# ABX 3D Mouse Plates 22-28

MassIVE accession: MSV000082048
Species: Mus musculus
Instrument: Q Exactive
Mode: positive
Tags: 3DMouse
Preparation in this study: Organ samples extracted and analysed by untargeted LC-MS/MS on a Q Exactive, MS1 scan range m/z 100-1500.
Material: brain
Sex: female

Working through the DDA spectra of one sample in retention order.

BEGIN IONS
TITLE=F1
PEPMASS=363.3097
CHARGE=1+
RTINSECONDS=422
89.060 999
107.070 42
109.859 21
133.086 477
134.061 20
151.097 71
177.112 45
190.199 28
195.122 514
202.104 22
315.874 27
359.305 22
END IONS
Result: C20H43O5+; most likely C20H42O5 as [M+H]+. No structure assigned.
Peak formulas, by exact mass: m/z 107.070 C4H11O3+ | m/z 195.122 C8H19O5+
Chance of each structure for C20H42O5 [M+H]+: 30% 3,6,9,12-Tetraoxatetracosan-1-ol, CCCCCCCCCCCCOCCOCCOCCOCCO | 8% 2-[2-[2-(2-dodecan-2-yloxyethoxy)ethoxy]ethoxy]ethanol, CCCCCCCCCCC(C)OCCOCCOCCOCCO | 62% other

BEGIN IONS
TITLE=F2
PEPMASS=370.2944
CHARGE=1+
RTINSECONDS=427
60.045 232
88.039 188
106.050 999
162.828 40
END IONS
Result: The ion is C21H40NO4+. Class: Carboxylic acids and derivatives.
Peak formulas, by exact mass: m/z 60.045 C2H6NO+ | m/z 88.039 C3H6NO2+ | m/z 106.050 C3H8NO3+

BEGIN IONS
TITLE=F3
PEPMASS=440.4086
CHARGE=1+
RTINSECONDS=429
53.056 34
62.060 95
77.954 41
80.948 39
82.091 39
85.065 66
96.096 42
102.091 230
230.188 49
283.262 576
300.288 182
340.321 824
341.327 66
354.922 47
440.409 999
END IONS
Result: C27H54NO3+; most likely C27H53NO3 as [M+H]+. No structure assigned. Class: Fatty Acyls.
Peak formulas, by exact mass: m/z 62.060 C2H8NO+ | m/z 85.065 C5H9O+ | m/z 102.091 C5H12NO+ | m/z 283.262 C18H35O2+ | m/z 300.288 C18H38NO2+ | m/z 340.321 C21H42NO2+ | m/z 440.409 precursor
Chance of each structure for C27H53NO3 [M+H]+: 20% CCCCCCCCCCCCCCCC(=O)OCCN1C(C)(C)CC(O)CC1(C)C (in silico) | 80% other

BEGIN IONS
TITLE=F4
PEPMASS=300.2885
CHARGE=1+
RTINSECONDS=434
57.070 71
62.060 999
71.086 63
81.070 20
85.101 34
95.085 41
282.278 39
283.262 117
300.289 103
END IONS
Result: [M+H]+, C18H37NO2, C(CCCCCCCCCCCC)CCC(=O)NCCO, Palmitoylethanolamide [level 2] Chain isomers are possible.
Peak formulas, by exact mass: m/z 57.070 C4H9+ | m/z 62.060 C2H8NO+ | m/z 71.086 C5H11+ | m/z 81.070 C6H9+ | m/z 85.101 C6H13+ | m/z 95.085 C7H11+ | m/z 282.278 C18H36NO+ (H2O lost) | m/z 283.262 C18H35O2+ (NH3 lost) | m/z 300.289 precursor

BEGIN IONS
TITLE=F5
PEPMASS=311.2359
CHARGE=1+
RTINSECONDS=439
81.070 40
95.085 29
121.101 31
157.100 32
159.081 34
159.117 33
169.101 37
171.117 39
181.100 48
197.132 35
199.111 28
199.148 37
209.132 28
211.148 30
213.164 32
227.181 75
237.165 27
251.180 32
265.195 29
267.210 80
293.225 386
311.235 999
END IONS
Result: The ion is C22H31O+.
Peak formulas, by exact mass: m/z 81.070 C6H9+ | m/z 95.085 C7H11+ | m/z 121.101 C9H13+ | m/z 157.100 C12H13+ | m/z 159.081 C11H11O+ | m/z 159.117 C12H15+ | m/z 169.101 C13H13+ | m/z 171.117 C13H15+ | m/z 181.100 C14H13+ | m/z 197.132 C15H17+ | m/z 199.111 C14H15O+ | m/z 199.148 C15H19+ | m/z 209.132 C16H17+ | m/z 211.148 C16H19+ | m/z 213.164 C16H21+ (C6H10O lost) | m/z 265.195 C20H25+ (C2H6O lost) | m/z 267.210 C20H27+ (C2H4O lost) | m/z 293.225 C22H29+ (H2O lost) | m/z 311.235 precursor

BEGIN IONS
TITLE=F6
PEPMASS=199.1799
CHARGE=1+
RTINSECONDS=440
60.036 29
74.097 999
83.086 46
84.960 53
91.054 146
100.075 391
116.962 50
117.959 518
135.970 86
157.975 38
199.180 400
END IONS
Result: C11H23N2O+; most likely C11H22N2O as [M+H]+. No structure assigned. Class: Organic carbonic acids and derivatives.
Peak formulas, by exact mass: m/z 74.097 C4H12N+ | m/z 83.086 C6H11+ | m/z 91.054 C7H7+ | m/z 100.075 C5H10NO+ (C6H13N lost) | m/z 199.180 precursor
Chance of each structure for C11H22N2O [M+H]+: 38% 3-cyclohexyl-1,1-diethylurea, CCN(CC)C(=O)NC1CCCCC1 | 62% other

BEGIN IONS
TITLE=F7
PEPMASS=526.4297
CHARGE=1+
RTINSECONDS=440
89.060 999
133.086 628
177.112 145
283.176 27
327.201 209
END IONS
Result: C27H60NO8+; most likely C27H56O8 as [M+NH4]+. No structure assigned. Class: Organooxygen compounds.
Peak formulas, by exact mass: m/z 327.201 C14H31O8+
Chance of each structure for C27H56O8 [M+NH4]+: 19% CCCCCCCCCCCCCOCCOCCOCCOCCOCCOCCOCCO | 10% CCCCCCCCCCCC(C)OCCOCCOCCOCCOCCOCCOCCO (in silico) | 71% other

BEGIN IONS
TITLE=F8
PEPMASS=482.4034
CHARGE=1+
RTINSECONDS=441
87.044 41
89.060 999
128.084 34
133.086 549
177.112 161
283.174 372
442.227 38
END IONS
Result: C25H56NO7+; most likely C25H52O7 as [M+NH4]+. No structure assigned. Class: Organooxygen compounds.
Peak formulas, by exact mass: m/z 87.044 C4H7O2+ | m/z 283.174 C12H27O7+
Chance of each structure for C25H52O7 [M+NH4]+: 28% CCCCCCCCCCCCCOCCOCCOCCOCCOCCOCCO | 6% CCCCCCCCCCCC(C)OCCOCCOCCOCCOCCOCCO (in silico) | 66% other

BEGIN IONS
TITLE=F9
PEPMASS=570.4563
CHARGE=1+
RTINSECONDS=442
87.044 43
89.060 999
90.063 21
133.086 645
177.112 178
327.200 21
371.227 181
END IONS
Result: C29H64NO9+; most likely C29H60O9 as [M+NH4]+. No structure assigned. Class: Organooxygen compounds.
Peak formulas, by exact mass: m/z 87.044 C4H7O2+ | m/z 89.060 C4H9O2+ | m/z 133.086 C6H13O3+ | m/z 177.112 C8H17O4+ | m/z 371.227 C16H35O9+
Chance of each structure for C29H60O9 [M+NH4]+: 26% CCCCCCCCCCCC(C)OCCOCCOCCOCCOCCOCCOCCOCCO | 14% CCCCCCCCCCCCCOCCOCCOCCOCCOCCOCCOCCOCCO | 4% CCCCCCCCCCC(CC)OCCOCCOCCOCCOCCOCCOCCOCCO (in silico) | 3% CCCCCCC(CCCCCC)OCCOCCOCCOCCOCCOCCOCCOCCO (in silico) | 53% other

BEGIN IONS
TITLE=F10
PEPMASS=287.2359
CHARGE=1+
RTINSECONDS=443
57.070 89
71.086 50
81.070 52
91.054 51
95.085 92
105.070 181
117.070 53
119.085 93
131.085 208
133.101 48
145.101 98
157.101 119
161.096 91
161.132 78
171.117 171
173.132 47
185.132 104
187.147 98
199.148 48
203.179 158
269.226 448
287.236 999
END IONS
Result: The ion is C20H31O+.
Peak formulas, by exact mass: m/z 57.070 C4H9+ | m/z 71.086 C5H11+ | m/z 81.070 C6H9+ | m/z 91.054 C7H7+ | m/z 95.085 C7H11+ | m/z 105.070 C8H9+ | m/z 117.070 C9H9+ | m/z 119.085 C9H11+ | m/z 131.085 C10H11+ | m/z 133.101 C10H13+ | m/z 145.101 C11H13+ | m/z 157.101 C12H13+ | m/z 161.096 C11H13O+ | m/z 161.132 C12H17+ | m/z 171.117 C13H15+ | m/z 173.132 C13H17+ | m/z 185.132 C14H17+ | m/z 187.147 C14H19+ | m/z 199.148 C15H19+ (C5H12O lost) | m/z 203.179 C15H23+ (C5H8O lost) | m/z 269.226 C20H29+ (H2O lost) | m/z 287.236 precursor

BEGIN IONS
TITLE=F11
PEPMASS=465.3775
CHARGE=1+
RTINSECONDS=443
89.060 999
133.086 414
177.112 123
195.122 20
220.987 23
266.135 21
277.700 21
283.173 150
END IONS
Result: C25H53O7+; most likely C25H52O7 as [M+H]+. No structure assigned. Class: Organooxygen compounds.
Chance of each structure for C25H52O7 [M+H]+: 18% CCCCCCCCCCCCCOCCOCCOCCOCCOCCOCCO | 9% CCCCCCCCCCCC(C)OCCOCCOCCOCCOCCOCCO (in silico) | 73% other

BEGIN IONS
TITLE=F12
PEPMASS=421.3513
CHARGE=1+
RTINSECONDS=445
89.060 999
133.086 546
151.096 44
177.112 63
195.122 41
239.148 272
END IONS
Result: C23H49O6+; most likely C23H48O6 as [M+H]+. No structure assigned.
Peak formulas, by exact mass: m/z 151.096 C6H15O4+ | m/z 195.122 C8H19O5+ | m/z 239.148 C10H23O6+
Chance of each structure for C23H48O6 [M+H]+: 16% 2-[2-[2-[2-(2-tridecoxyethoxy)ethoxy]ethoxy]ethoxy]ethanol, CCCCCCCCCCCCCOCCOCCOCCOCCOCCO | 8% CCCCCCCCCCCC(C)OCCOCCOCCOCCOCCO (in silico) | 76% other

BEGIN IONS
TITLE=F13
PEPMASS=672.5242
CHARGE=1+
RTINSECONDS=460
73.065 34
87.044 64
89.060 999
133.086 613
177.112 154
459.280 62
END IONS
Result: C34H74NO11+; most likely C34H70O11 as [M+NH4]+. No structure assigned. Class: Organooxygen compounds.
Peak formulas, by exact mass: m/z 87.044 C4H7O2+ | m/z 89.060 C4H9O2+ | m/z 133.086 C6H13O3+ | m/z 177.112 C8H17O4+ | m/z 459.280 C20H43O11+
Chance of each structure for C34H70O11 [M+NH4]+: 28% CCCCCCCCCCCCCCOCCOCCOCCOCCOCCOCCOCCOCCOCCOCCO | 5% CCCCCCCCCCCCC(C)OCCOCCOCCOCCOCCOCCOCCOCCOCCOCCO (in silico) | 67% other

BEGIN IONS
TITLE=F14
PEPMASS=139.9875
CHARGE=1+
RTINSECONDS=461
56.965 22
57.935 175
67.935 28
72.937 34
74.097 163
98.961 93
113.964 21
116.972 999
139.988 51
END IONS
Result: Unassigned.

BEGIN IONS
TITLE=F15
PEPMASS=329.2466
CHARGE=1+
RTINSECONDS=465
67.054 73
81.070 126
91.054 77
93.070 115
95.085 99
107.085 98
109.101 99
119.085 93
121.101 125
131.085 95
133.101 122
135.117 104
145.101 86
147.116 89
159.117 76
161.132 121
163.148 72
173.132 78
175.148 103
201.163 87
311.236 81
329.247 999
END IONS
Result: The ion is C22H33O2+. Class: Fatty Acyls.
Peak formulas, by exact mass: m/z 67.054 C5H7+ | m/z 81.070 C6H9+ | m/z 91.054 C7H7+ | m/z 93.070 C7H9+ | m/z 95.085 C7H11+ | m/z 107.085 C8H11+ | m/z 109.101 C8H13+ | m/z 119.085 C9H11+ | m/z 121.101 C9H13+ | m/z 131.085 C10H11+ | m/z 133.101 C10H13+ | m/z 135.117 C10H15+ | m/z 145.101 C11H13+ | m/z 147.116 C11H15+ | m/z 159.117 C12H15+ | m/z 161.132 C12H17+ | m/z 163.148 C12H19+ | m/z 173.132 C13H17+ | m/z 175.148 C13H19+ | m/z 201.163 C15H21+ | m/z 311.236 C22H31O+ (H2O lost) | m/z 329.247 precursor

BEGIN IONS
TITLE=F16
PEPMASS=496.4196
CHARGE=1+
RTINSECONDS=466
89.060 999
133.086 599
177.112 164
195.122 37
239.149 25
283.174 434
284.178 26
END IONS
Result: C26H58NO7+; most likely C26H54O7 as [M+NH4]+. No structure assigned. Class: Organooxygen compounds.
Peak formulas, by exact mass: m/z 283.174 C12H27O7+
Chance of each structure for C26H54O7 [M+NH4]+: 30% 3,6,9,12,15,18-Hexaoxadotriacontan-1-ol, CCCCCCCCCCCCCCOCCOCCOCCOCCOCCOCCO | 7% CCCCCCCCCCCCC(C)OCCOCCOCCOCCOCCOCCO (in silico) | 63% other

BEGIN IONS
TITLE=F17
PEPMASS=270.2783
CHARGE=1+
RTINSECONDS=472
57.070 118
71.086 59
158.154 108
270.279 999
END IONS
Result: C17H36NO+; most likely C17H35NO as [M+H]+. No structure assigned.
Peak formulas, by exact mass: m/z 57.070 C4H9+ | m/z 71.086 C5H11+ | m/z 158.154 C9H20NO+ | m/z 270.279 precursor
Chance of each structure for C17H35NO [M+H]+: 28% N,N-bis(2-ethylhexyl)formamide, CCCCC(CC)CN(C=O)CC(CC)CCCC | 6% N,N-dioctylformamide, CCCCCCCCN(C=O)CCCCCCCC | 4% N-octylnonanamide, CCCCCCCCNC(=O)CCCCCCCC | 62% other

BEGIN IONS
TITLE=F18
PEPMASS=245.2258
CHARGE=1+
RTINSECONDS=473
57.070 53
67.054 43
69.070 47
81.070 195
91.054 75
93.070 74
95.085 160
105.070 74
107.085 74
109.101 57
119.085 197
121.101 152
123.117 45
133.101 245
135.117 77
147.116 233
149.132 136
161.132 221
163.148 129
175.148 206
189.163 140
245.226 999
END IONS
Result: The ion is C18H29+.
Peak formulas, by exact mass: m/z 57.070 C4H9+ | m/z 67.054 C5H7+ | m/z 69.070 C5H9+ | m/z 81.070 C6H9+ | m/z 91.054 C7H7+ | m/z 93.070 C7H9+ | m/z 95.085 C7H11+ | m/z 105.070 C8H9+ | m/z 107.085 C8H11+ | m/z 109.101 C8H13+ | m/z 119.085 C9H11+ | m/z 121.101 C9H13+ | m/z 123.117 C9H15+ | m/z 133.101 C10H13+ | m/z 135.117 C10H15+ | m/z 147.116 C11H15+ (C7H14 lost) | m/z 149.132 C11H17+ (C7H12 lost) | m/z 161.132 C12H17+ (C6H12 lost) | m/z 163.148 C12H19+ (C6H10 lost) | m/z 175.148 C13H19+ (C5H10 lost) | m/z 189.163 C14H21+ (C4H8 lost) | m/z 245.226 precursor

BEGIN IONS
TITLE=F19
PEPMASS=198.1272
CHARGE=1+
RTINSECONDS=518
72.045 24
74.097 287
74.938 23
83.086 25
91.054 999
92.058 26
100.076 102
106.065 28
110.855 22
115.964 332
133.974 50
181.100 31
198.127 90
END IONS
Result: The ion is C14H16N+.
Peak formulas, by exact mass: m/z 91.054 C7H7+ | m/z 198.127 precursor

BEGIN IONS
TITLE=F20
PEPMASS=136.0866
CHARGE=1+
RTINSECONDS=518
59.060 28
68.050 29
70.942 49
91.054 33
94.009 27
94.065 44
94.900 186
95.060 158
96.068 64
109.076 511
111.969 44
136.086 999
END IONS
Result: The ion is C7H10N3+.
Peak formulas, by exact mass: m/z 59.060 C2H7N2+ (C5H3N lost) | m/z 68.050 C4H6N+ (C3H4N2 lost) | m/z 94.065 C6H8N+ (CH2N2 lost) | m/z 95.060 C5H7N2+ (C2H3N lost) | m/z 109.076 C6H9N2+ (HCN lost) | m/z 136.086 precursor

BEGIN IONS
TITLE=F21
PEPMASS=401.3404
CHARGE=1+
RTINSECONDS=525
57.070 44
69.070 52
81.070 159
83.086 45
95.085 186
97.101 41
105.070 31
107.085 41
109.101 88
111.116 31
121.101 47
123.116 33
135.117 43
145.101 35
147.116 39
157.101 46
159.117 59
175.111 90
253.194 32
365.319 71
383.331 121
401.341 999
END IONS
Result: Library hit: 7-Oxocholesterol; C27H44O2; [M+H]+; CC(C)CCCC(C)C1CCC2C3C(=O)C=C4CC(O)CCC4(C)C3CCC12C. (Steroids and steroid derivatives).
Peak formulas, by exact mass: m/z 57.070 C4H9+ | m/z 69.070 C5H9+ | m/z 81.070 C6H9+ | m/z 83.086 C6H11+ | m/z 95.085 C7H11+ | m/z 105.070 C8H9+ | m/z 107.085 C8H11+ | m/z 109.101 C8H13+ | m/z 121.101 C9H13+ | m/z 123.116 C9H15+ | m/z 135.117 C10H15+ | m/z 145.101 C11H13+ | m/z 147.116 C11H15+ | m/z 157.101 C12H13+ | m/z 159.117 C12H15+ | m/z 175.111 C12H15O+ | m/z 365.319 C27H41+ (2 H2O lost) | m/z 383.331 C27H43O+ (H2O lost) | m/z 401.341 precursor

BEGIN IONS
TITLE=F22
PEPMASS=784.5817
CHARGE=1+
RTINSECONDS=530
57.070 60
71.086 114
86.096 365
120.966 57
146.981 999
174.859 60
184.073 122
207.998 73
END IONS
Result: C42H84NNaO8P+; most likely C42H84NO8P as [M+Na]+. No structure assigned. Class: Glycerophospholipids.
Peak formulas, by exact mass: m/z 57.070 C4H9+ | m/z 71.086 C5H11+ | m/z 86.096 C5H12N+ | m/z 146.981 C2H5NaO4P+ | m/z 207.998 C3H8NNaO6P+

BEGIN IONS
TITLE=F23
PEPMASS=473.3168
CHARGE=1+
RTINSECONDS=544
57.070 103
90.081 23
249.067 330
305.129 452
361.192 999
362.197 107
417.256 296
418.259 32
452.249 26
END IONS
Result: C29H46O3P+; most likely C29H45O3P as [M+H]+. No structure assigned. Class: Benzene and substituted derivatives.
Peak formulas, by exact mass: m/z 57.070 C4H9+ | m/z 249.067 C13H14O3P+ | m/z 305.129 C17H22O3P+ | m/z 361.192 C21H30O3P+ | m/z 417.256 C25H38O3P+ (C4H8 lost)
Chance of each structure for C29H45O3P [M+H]+: 25% CC(C)(C)c1ccc(OP(C)(=O)Oc2ccc(C(C)(C)C)cc2C(C)(C)C)c(C(C)(C)C)c1 | 14% bis(2,4-ditert-butylphenyl) methyl phosphite, COP(Oc1ccc(C(C)(C)C)cc1C(C)(C)C)Oc1ccc(C(C)(C)C)cc1C(C)(C)C | 11% Cc1cc(C(C)(C)C)c(OP(O)Oc2ccc(C(C)(C)C)cc2C(C)(C)C)c(C(C)(C)C)c1 | 50% other

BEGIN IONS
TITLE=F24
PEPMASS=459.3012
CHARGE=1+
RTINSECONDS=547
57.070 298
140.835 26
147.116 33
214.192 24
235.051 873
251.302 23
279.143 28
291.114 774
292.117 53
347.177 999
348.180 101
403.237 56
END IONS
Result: C28H44O3P+; most likely C28H43O3P as [M+H]+. No structure assigned. Class: Benzene and substituted derivatives.
Peak formulas, by exact mass: m/z 57.070 C4H9+ | m/z 235.051 C12H12O3P+ | m/z 291.114 C16H20O3P+ | m/z 347.177 C20H28O3P+ | m/z 403.237 C24H36O3P+ (C4H8 lost)
Chance of each structure for C28H43O3P [M+H]+: 49% bis(2,4-ditert-butylphenyl) hydrogen phosphite, CC(C)(C)c1ccc(OP(O)Oc2ccc(C(C)(C)C)cc2C(C)(C)C)c(C(C)(C)C)c1 | 3% bis(3,5-ditert-butylphenyl) hydrogen phosphite, CC(C)(C)c1cc(OP(O)Oc2cc(C(C)(C)C)cc(C(C)(C)C)c2)cc(C(C)(C)C)c1 | 3% bis(3,4-ditert-butylphenyl) hydrogen phosphite, CC(C)(C)c1ccc(OP(O)Oc2ccc(C(C)(C)C)c(C(C)(C)C)c2)cc1C(C)(C)C | 45% other

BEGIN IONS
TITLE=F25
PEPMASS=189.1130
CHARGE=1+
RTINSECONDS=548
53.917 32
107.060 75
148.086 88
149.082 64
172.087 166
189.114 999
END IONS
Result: The ion is C10H13N4+.
Peak formulas, by exact mass: m/z 107.060 C6H7N2+ (C4H6N2 lost) | m/z 148.086 C8H10N3+ (C2H3N lost) | m/z 149.082 C7H9N4+ (C3H4 lost) | m/z 172.087 C10H10N3+ (NH3 lost) | m/z 189.114 precursor
